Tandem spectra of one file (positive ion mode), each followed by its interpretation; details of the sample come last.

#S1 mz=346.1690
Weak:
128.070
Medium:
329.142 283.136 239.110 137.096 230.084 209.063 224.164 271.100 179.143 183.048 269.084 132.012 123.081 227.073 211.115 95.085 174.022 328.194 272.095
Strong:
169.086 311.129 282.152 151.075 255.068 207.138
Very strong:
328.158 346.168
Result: C16H28NO5S+; most likely C16H27NO5S as [M+H]+. No structure assigned. Retention time: 3.1 min.
Fragment ions: 346.168 C16H28NO5S+ precursor | 329.142 C16H25O5S+ | 328.158 C16H26NO4S+ | 283.136 C15H23O3S+ | 282.152 C15H24NO2S+ | 272.095 C12H18NO4S+ | 271.100 C13H19O4S+ | 269.084 C13H17O4S+ | 239.110 C13H19O2S+ | 230.084 C10H16NO3S+ | 227.073 C11H15O3S+ | 224.164 C13H22NO2+ | 211.115 C12H19OS+ | 207.138 C13H19O2+ | 183.048 C9H11O2S+ | 179.143 C12H19O+ | 174.022 C6H8NO3S+ | 169.086 C9H13O3+ | 151.075 C9H11O2+ | 137.096 C9H13O+ | 132.012 C4H6NO2S+ | 128.070 C6H10NO2+ | 123.081 C8H11O+ | 95.085 C7H11+

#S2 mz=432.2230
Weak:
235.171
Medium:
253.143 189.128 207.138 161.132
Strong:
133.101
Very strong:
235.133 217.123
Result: C20H34NO9+; most likely C20H30O9 as [M+NH4]+. No structure assigned. Retention time: 3.2 min.
Fragment ions: 253.143 C14H21O4+ | 235.133 C14H19O3+ | 217.123 C14H17O2+ | 207.138 C13H19O2+ | 189.128 C13H17O+ | 161.132 C12H17+ | 133.101 C10H13+

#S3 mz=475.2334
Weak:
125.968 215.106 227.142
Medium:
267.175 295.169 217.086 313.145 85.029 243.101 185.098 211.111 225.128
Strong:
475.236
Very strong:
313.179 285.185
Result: Composition C26H35O8+; not identified further. Retention time: 3.2 min.
Fragment ions: 475.236 C26H35O8+ precursor | 313.179 C20H25O3+ | 295.169 C20H23O2+ | 285.185 C19H25O2+ | 267.175 C19H23O+ | 243.101 C15H15O3+ | 227.142 C16H19O+ | 225.128 C16H17O+ | 217.086 C13H13O3+ | 211.111 C15H15O+ | 85.029 C4H5O2+

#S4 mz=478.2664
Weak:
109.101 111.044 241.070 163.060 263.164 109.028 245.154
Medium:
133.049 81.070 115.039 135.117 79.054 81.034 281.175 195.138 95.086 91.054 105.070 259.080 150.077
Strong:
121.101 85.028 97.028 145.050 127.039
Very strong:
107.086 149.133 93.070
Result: C22H40NO10+; most likely C22H36O10 as [M+NH4]+. No structure assigned. Retention time: 3.3 min.
Fragment ions: 281.175 C16H25O4+ | 259.080 C11H15O7+ | 241.070 C11H13O6+ | 195.138 C12H19O2+ | 163.060 C6H11O5+ | 150.077 C5H12NO4+ | 149.133 C11H17+ | 145.050 C6H9O4+ | 135.117 C10H15+ | 133.049 C5H9O4+ | 127.039 C6H7O3+ | 121.101 C9H13+ | 115.039 C5H7O3+ | 111.044 C6H7O2+ | 109.101 C8H13+ | 107.086 C8H11+ | 105.070 C8H9+ | 97.028 C5H5O2+ | 95.086 C7H11+ | 93.070 C7H9+ | 91.054 C7H7+ | 85.028 C4H5O2+ | 81.070 C6H9+ | 81.034 C5H5O+ | 79.054 C6H7+

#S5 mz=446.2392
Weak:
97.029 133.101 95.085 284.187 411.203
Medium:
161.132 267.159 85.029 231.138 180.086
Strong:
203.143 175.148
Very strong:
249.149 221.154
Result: C21H36NO9+; most likely C21H32O9 as [M+NH4]+. No structure assigned. Retention time: 3.4 min.
Fragment ions: 267.159 C15H23O4+ | 249.149 C15H21O3+ | 231.138 C15H19O2+ | 221.154 C14H21O2+ | 203.143 C14H19O+ | 180.086 C6H14NO5+ | 175.148 C13H19+ | 161.132 C12H17+ | 97.029 C5H5O2+ | 85.029 C4H5O2+

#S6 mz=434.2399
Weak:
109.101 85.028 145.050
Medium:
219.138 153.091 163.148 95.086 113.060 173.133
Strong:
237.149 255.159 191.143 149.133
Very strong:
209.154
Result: C20H36NO9+; most likely C20H32O9 as [M+NH4]+. No structure assigned. Retention time: 3.4 min.
Fragment ions: 255.159 C14H23O4+ | 237.149 C14H21O3+ | 219.138 C14H19O2+ | 209.154 C13H21O2+ | 191.143 C13H19O+ | 173.133 C13H17+ | 163.148 C12H19+ | 153.091 C9H13O2+ | 149.133 C11H17+ | 113.060 C6H9O2+ | 95.086 C7H11+

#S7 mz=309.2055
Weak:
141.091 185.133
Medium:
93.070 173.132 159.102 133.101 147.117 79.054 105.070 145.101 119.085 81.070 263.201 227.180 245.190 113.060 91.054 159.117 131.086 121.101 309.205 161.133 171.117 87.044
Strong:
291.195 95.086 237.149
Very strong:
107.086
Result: Composition C18H29O4+; not identified further. Retention time: 3.4 min.
Fragment ions: 309.205 C18H29O4+ precursor | 291.195 C18H27O3+ | 263.201 C17H27O2+ | 245.190 C17H25O+ | 237.149 C14H21O3+ | 227.180 C17H23+ | 173.132 C13H17+ | 161.133 C12H17+ | 159.117 C12H15+ | 159.102 C8H15O3+ | 147.117 C11H15+ | 145.101 C11H13+ | 141.091 C8H13O2+ | 133.101 C10H13+ | 131.086 C10H11+ | 121.101 C9H13+ | 119.085 C9H11+ | 113.060 C6H9O2+ | 107.086 C8H11+ | 105.070 C8H9+ | 95.086 C7H11+ | 93.070 C7H9+ | 91.054 C7H7+ | 87.044 C4H7O2+ | 81.070 C6H9+ | 79.054 C6H7+

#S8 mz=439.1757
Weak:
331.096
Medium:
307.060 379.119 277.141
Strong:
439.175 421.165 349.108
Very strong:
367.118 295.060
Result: C25H27O7+; most likely C25H26O7 as [M+H]+. No structure assigned. Class: Isoflavonoids. Retention time: 3.6 min.
Fragment ions: 439.175 C25H27O7+ precursor | 421.165 C25H25O6+ | 379.119 C22H19O6+ | 367.118 C21H19O6+ | 349.108 C21H17O5+ | 307.060 C18H11O5+ | 295.060 C17H11O5+

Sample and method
Species: Cucumis melo
Acquired on: Q Exactive
Run details: material: root; treatment: Pseudomonas 1606 and 3610 together
Data set: bacterized plants
Keywords: Bacterized plants
Repository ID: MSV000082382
